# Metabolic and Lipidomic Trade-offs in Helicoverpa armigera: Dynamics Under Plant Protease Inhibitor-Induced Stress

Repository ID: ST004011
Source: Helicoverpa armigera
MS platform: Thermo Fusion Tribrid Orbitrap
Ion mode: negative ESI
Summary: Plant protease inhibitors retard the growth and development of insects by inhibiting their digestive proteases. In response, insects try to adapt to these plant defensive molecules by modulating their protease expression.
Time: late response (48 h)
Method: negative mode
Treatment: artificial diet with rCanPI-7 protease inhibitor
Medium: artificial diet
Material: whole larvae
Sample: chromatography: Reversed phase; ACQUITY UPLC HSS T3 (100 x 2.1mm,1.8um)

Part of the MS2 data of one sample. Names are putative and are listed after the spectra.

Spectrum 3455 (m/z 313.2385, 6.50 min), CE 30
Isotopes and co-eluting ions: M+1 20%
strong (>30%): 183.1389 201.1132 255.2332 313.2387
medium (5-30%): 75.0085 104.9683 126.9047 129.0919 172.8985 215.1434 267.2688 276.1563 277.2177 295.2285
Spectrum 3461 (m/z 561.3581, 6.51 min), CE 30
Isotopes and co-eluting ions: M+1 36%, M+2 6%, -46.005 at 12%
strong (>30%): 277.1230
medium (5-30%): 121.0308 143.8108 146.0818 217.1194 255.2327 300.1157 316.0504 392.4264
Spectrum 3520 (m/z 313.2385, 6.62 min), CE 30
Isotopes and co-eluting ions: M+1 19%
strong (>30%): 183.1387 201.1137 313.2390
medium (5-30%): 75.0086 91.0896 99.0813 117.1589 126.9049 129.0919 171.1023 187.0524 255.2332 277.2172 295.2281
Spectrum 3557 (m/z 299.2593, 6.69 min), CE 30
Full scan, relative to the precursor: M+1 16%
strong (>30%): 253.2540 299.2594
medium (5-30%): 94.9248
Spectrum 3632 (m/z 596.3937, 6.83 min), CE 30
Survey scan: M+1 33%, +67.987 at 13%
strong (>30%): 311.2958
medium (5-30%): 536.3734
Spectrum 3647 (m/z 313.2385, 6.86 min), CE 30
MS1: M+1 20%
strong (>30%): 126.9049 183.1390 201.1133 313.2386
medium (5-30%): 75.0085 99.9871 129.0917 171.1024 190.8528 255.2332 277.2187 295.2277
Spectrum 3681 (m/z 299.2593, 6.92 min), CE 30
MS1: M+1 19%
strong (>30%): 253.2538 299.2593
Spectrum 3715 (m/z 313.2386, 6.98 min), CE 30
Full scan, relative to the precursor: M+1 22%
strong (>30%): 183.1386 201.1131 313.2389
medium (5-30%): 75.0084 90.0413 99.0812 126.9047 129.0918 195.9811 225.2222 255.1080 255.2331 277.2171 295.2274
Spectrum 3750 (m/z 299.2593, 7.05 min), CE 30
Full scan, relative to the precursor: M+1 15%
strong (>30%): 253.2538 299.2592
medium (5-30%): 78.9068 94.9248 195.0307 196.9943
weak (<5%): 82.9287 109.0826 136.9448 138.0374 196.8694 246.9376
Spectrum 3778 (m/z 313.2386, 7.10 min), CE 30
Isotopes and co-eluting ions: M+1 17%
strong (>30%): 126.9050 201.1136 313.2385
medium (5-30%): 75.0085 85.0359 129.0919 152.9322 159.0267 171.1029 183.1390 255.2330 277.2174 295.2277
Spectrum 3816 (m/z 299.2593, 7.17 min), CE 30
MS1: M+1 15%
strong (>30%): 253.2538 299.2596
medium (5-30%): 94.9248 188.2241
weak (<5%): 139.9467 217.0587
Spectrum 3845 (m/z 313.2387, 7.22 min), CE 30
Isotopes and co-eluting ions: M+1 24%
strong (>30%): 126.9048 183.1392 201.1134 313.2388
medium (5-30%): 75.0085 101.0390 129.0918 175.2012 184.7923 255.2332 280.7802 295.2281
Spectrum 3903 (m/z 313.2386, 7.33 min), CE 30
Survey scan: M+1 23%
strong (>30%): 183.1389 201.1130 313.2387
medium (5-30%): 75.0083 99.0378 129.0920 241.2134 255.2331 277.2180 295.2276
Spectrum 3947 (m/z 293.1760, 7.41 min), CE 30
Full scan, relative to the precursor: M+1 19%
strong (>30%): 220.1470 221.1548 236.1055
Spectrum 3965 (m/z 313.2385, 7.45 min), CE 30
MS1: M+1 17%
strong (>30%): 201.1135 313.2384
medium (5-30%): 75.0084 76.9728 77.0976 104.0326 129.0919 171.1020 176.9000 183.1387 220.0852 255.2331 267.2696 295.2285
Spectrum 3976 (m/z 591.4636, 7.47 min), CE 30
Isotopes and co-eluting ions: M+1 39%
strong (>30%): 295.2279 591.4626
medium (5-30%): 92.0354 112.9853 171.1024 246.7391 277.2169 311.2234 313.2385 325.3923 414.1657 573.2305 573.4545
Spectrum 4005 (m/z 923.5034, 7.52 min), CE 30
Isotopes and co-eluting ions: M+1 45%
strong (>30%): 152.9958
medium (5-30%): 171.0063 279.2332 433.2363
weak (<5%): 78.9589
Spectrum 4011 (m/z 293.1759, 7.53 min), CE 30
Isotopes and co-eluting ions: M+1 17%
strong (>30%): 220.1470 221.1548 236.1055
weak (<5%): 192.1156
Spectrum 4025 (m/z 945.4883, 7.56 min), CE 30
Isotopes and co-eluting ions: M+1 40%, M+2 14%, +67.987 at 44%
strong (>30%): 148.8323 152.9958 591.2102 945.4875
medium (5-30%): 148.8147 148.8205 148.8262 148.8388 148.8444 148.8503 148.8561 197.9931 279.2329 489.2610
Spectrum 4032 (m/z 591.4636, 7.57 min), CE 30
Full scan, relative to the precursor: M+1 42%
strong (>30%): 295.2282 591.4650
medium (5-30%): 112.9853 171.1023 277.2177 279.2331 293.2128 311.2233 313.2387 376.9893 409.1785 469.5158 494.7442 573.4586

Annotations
3455 (313.2385): Composition C18H33O4-; not identified further.
3461 (561.3581): Composition C28H53N2O7S-; not identified further.
3520 (313.2385): Composition C18H33O4-; not identified further.
3557 (299.2593): Composition C18H35O3-; not identified further. Class: Fatty Acyls.
3632 (596.3937): LPC 20:0, C28H58NO7P, [M+HCOO]-; lysophosphatidylcholine by its class-specific fragments.
3647 (313.2385): Composition C18H33O4-; not identified further. Class: Fatty Acyls.
3681 (299.2593): Composition C18H35O3-; not identified further.
3715 (313.2386): Composition C18H33O4-; not identified further. Class: Fatty Acyls.
3750 (299.2593): Composition C18H35O3-; not identified further.
3778 (313.2386): Composition C18H33O4-; not identified further.
3816 (299.2593): Composition C18H35O3-; not identified further.
3845 (313.2387): Composition C18H33O4-; not identified further.
3903 (313.2386): Composition C18H33O4-; not identified further.
3947 (293.1760): Precursor ion composition C17H25O4-; no structure assigned.
3965 (313.2385): Composition C18H33O4-; not identified further. May be an in-source fragment.
3976 (591.4636): Composition C36H63O6-; not identified further.
4005 (923.5034): Level 3: C45H82O15P2 | [M-H]- | *OCC(O)COP(=O)(O)OCC(O)COP(=O)(O)OCC(O)CO* with * = 2 chains, 36:4 in total or isomer. Sum composition; the individual chains are not resolved.
4011 (293.1759): The ion is best explained as C17H25O4-.
4025 (945.4883): DLCL 36:4, CCCCCC=CC=CCCCCCCCCC(=O)OCC(O)COP(=O)(O)OCC(O)COP(=O)(O)OCC(O)COC(=O)CCCCCCCCC=CC=CCCCCC or a close isomer (C45H82O15P2, [M+Na-2H]-). Class: Glycerophospholipids. Another ion of the same compound would help confirm this.
4032 (591.4636): Composition C36H63O6-; not identified further.
